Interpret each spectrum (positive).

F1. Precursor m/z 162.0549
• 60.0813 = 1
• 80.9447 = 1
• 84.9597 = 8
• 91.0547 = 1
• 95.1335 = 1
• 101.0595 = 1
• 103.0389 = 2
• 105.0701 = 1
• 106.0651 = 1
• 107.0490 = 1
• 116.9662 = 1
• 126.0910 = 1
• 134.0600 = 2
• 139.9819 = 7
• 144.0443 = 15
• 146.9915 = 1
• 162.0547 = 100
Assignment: Composition C9H8NO2+; not identified further. Retention time: 0.7 min.
Structure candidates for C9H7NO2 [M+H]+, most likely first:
2,8-Quinolinediol, O=c1ccc2cccc(O)c2[nH]1, p=0.28
2,4-Quinolinediol, Oc1cc(O)c2ccccc2n1, p=0.08
quinoline-2,6-diol, Oc1ccc2nc(O)ccc2c1, p=0.06
7-hydroxy-1H-quinolin-2-one, O=c1ccc2ccc(O)cc2[nH]1, p=0.03
none of these, p=0.55
Peaks:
91.0547 C7H7+ (C2HNO2 lost)
106.0651 C7H8N+ (C2O2 lost)
107.0490 C7H7O+ (C2HNO lost)
134.0600 C8H8NO+ (CO lost)
144.0443 C9H6NO+ (H2O lost)
162.0547 C9H8NO2+ (precursor)

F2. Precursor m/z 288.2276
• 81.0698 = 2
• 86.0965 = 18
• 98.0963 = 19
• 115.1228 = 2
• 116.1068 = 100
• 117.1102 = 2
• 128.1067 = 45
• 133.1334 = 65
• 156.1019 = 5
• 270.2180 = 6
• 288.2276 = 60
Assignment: Likely formula C14H29N3O3 ([M+H]+, ion C14H30N3O3+). Likely class: Carboxylic acids and derivatives. Retention time: 0.7 min.
Peaks:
86.0965 C5H12N+
98.0963 C6H12N+ (C8H18N2O3 lost)
116.1068 C6H14NO+ (C8H16N2O2 lost)
128.1067 C7H14NO+ (C7H16N2O2 lost)
133.1334 C6H17N2O+ (C8H13NO2 lost)
156.1019 C8H14NO2+ (C6H16N2O lost)
270.2180 C14H28N3O2+ (H2O lost)
288.2276 C14H30N3O3+ (precursor)

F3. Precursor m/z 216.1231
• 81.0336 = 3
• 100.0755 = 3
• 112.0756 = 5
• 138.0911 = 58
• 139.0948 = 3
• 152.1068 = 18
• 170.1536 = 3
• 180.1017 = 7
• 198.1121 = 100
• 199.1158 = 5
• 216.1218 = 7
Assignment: Likely formula C10H17NO4 ([M+H]+, ion C10H18NO4+). Retention time: 0.7 min.
Structure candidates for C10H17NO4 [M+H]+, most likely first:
2-(cyclopentylamino)pentanedioic acid, O=C(O)CCC(NC1CCCC1)C(=O)O, p=0.19
none of these, p=0.81
Peaks:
112.0756 C6H10NO+ (C4H8O3 lost)
138.0911 C8H12NO+ (C2H6O3 lost)
152.1068 C9H14NO+ (CH2O2 + H2O lost)
180.1017 C10H14NO2+ (2 H2O lost)
198.1121 C10H16NO3+ (H2O lost)
216.1218 C10H18NO4+ (precursor)

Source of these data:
Organism or sample type: Rattus
Mass spectrometer: Q Exactive
Preparation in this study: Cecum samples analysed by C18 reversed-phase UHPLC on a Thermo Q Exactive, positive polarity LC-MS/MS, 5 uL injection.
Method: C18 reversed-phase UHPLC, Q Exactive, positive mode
Material: cecum
Study: SEED - Rat Cecum
